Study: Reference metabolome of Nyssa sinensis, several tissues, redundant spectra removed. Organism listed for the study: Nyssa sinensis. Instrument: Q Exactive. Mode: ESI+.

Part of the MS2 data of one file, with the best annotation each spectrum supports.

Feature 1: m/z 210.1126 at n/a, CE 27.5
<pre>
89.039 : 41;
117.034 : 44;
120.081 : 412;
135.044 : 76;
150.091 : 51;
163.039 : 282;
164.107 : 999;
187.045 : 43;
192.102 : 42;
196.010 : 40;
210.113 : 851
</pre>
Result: Fragments: 164.107 C10H14NO+, 135.044 C8H7O2+, 120.081 C8H10N+. Ion C11H16NO3+, likely [M+H]+ of C11H15NO3; structure open.
Structure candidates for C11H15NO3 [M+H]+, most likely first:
2-(2-hydroxyethylamino)-3-phenylpropanoic acid, O=C(O)C(Cc1ccccc1)NCCO, p=0.38
none of these, p=0.62

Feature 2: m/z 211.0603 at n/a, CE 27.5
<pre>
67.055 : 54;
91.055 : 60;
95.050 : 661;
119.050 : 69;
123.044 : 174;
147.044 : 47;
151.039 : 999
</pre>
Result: The ion is C10H11O5+.

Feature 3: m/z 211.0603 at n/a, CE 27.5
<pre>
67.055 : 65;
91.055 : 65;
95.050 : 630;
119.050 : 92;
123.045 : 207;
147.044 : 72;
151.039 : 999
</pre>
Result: Fragment formulas: 151.039 C8H7O3+, 123.045 C7H7O2+, 95.050 C6H7O+. Ion formula probably C10H11O5+.

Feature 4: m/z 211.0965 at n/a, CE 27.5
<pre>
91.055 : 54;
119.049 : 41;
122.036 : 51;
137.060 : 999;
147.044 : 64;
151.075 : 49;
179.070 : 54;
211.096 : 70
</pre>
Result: Peaks explained: 179.070 C10H11O3+, 147.044 C9H7O2+, 137.060 C8H9O2+, 91.055 C7H7+. Ion C11H15O4+, likely [M+H]+ of C11H14O4; structure open. Likely class: Phenols.
Structure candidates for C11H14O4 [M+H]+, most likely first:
COC(=O)CCc1ccc(O)c(OC)c1, p=0.49
none of these, p=0.51

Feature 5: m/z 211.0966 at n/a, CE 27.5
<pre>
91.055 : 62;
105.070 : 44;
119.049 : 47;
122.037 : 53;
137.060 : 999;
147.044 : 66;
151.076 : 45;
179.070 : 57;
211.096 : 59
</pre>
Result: Assigned ions: 179.070 C10H11O3+, 147.044 C9H7O2+, 137.060 C8H9O2+, 91.055 C7H7+. Ion C11H15O4+, likely [M+H]+ of C11H14O4; structure open. Likely class: Phenols.
Structure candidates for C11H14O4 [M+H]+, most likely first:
COC(=O)CCc1ccc(O)c(OC)c1, p=0.49
none of these, p=0.51

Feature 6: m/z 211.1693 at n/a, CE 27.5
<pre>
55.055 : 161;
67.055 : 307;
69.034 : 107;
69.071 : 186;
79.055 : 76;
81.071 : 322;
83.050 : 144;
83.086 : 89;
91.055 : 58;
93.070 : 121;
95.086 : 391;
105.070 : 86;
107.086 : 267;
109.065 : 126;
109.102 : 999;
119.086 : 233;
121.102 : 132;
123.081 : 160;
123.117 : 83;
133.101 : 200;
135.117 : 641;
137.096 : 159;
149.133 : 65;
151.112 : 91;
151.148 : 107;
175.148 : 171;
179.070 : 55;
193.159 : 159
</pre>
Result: Fragment formulas: 135.117 C10H15+, 109.102 C8H13+, 95.086 C7H11+, 81.071 C6H9+. The ion is C13H23O2+.

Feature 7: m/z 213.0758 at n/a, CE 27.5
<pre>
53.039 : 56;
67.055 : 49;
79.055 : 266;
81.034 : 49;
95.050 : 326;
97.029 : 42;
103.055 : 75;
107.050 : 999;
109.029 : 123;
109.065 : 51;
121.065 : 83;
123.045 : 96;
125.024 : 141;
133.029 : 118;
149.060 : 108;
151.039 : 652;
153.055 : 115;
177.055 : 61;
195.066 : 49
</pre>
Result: The ion is C10H13O5+.

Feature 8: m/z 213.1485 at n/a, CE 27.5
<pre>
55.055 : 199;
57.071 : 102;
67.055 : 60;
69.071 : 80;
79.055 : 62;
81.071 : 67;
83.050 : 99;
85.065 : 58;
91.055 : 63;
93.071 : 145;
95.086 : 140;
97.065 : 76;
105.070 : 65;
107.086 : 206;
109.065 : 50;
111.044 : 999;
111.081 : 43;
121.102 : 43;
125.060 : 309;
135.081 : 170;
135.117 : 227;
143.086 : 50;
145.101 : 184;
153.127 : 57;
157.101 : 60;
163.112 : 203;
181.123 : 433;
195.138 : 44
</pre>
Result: The ion is C12H21O3+.

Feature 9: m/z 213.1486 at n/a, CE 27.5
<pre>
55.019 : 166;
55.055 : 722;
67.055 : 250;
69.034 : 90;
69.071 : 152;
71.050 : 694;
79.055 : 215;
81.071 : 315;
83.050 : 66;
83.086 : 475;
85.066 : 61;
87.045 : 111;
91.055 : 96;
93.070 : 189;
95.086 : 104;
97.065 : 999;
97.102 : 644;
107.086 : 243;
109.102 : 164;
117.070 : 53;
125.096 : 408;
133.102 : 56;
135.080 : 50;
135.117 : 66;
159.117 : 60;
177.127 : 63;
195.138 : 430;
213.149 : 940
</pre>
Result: The ion is C12H21O3+.

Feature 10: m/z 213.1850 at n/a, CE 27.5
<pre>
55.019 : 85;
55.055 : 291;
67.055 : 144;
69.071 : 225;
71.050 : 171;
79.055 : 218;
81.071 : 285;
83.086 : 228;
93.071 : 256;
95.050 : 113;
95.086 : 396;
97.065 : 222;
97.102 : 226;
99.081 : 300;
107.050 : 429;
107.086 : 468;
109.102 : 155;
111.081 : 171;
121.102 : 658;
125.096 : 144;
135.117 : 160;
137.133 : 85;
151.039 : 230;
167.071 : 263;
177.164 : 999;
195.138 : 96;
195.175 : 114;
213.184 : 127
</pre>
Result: The ion is C13H25O2+.

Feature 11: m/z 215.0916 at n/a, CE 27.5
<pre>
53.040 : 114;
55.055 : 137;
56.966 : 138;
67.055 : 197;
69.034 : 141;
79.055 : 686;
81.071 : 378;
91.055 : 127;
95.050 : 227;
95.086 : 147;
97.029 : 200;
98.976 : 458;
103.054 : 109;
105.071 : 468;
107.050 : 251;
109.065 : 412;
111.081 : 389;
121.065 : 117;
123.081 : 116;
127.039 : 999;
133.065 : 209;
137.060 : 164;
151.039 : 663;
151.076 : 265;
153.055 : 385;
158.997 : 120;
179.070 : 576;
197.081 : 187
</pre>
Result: Ion C10H15O5+, likely [M+H]+ of C10H14O5; structure open.

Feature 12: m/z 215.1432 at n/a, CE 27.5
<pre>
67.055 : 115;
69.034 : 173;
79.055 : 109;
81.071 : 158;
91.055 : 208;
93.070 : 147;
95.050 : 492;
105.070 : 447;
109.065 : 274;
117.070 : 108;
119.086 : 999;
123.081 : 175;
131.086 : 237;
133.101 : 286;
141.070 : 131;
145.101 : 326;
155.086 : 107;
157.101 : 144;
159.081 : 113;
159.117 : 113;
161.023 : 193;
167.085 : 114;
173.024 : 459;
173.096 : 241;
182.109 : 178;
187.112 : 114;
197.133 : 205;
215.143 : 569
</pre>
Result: The ion is C15H19O+.
Structure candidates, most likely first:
C=C1C(=O)OC2CC3(C)CCCC(=C)C3CC12 as [M+H-H2O]+, p=0.46
1,5,8-trimethyl-4,5,6,9-tetrahydroazuleno[6,5-b]furan, CC1=CCC2=C1Cc1c(C)coc1CC2C as [M+H]+, p=0.04
3,5,8a-trimethyl-4a,9-dihydro-4H-benzo[f][1]benzofuran, CC1=CC=CC2(C)Cc3occ(C)c3CC12 as [M+H]+, p=0.04
none of these, p=0.46

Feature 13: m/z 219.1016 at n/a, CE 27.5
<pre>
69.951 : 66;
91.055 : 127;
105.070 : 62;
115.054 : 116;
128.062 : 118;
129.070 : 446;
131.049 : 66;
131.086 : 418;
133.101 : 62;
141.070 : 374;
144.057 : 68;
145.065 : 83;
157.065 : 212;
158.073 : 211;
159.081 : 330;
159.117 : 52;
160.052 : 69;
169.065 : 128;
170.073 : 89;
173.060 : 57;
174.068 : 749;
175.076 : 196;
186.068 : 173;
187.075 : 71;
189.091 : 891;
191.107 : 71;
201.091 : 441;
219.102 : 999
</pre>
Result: The ion is C13H15O3+.

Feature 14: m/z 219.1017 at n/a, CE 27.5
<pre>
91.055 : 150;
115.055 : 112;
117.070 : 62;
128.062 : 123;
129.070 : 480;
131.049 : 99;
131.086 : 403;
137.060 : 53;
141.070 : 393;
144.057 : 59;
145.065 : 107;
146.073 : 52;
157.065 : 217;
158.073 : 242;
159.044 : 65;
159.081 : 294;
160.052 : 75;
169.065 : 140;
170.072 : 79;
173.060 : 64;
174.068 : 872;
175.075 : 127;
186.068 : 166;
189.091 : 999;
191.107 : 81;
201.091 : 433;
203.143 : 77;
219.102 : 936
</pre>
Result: Fragments: 189.091 C12H13O2+, 129.070 C10H9+. The ion is C13H15O3+.

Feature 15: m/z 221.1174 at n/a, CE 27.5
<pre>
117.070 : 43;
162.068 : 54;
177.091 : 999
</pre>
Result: Assigned ions: 177.091 C11H13O2+, 117.070 C9H9+. The ion is C13H17O3+.

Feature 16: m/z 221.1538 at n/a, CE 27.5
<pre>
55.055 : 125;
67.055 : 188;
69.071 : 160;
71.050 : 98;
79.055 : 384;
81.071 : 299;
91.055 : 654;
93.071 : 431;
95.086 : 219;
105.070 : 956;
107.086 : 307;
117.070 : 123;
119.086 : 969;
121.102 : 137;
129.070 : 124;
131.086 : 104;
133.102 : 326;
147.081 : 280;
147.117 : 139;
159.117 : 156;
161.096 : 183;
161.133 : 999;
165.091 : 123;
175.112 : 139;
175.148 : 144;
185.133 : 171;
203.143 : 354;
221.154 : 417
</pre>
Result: The ion is C14H21O2+.

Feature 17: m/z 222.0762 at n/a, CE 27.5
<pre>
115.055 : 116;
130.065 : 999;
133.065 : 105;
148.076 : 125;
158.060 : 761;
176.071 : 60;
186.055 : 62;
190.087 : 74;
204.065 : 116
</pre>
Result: Ion C11H12NO4+, likely [M+H]+ of C11H11NO4; structure open.

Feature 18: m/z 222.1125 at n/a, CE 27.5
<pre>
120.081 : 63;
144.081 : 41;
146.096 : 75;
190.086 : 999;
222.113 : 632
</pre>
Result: Main product ions: 190.086 C11H12NO2+, 146.096 C10H12N+. The ion is C12H16NO3+.

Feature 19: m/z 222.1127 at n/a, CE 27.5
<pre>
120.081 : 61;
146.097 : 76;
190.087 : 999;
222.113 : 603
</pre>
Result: The ion is C12H16NO3+.

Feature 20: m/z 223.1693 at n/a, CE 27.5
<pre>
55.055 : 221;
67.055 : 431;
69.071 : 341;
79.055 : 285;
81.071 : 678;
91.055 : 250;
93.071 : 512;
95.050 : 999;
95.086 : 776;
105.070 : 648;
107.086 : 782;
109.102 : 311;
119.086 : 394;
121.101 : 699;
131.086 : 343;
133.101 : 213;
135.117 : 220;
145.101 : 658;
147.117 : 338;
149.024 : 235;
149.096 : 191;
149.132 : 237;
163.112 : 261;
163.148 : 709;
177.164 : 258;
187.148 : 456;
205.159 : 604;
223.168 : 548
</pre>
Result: No confident match or formula.

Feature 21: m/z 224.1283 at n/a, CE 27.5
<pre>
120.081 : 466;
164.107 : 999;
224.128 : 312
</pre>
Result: The ion is C12H18NO3+.

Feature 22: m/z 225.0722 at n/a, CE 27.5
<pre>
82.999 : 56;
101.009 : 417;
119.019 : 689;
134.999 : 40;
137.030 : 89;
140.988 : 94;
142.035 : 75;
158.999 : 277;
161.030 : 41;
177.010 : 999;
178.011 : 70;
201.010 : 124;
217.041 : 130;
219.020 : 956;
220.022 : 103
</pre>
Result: Unknown.
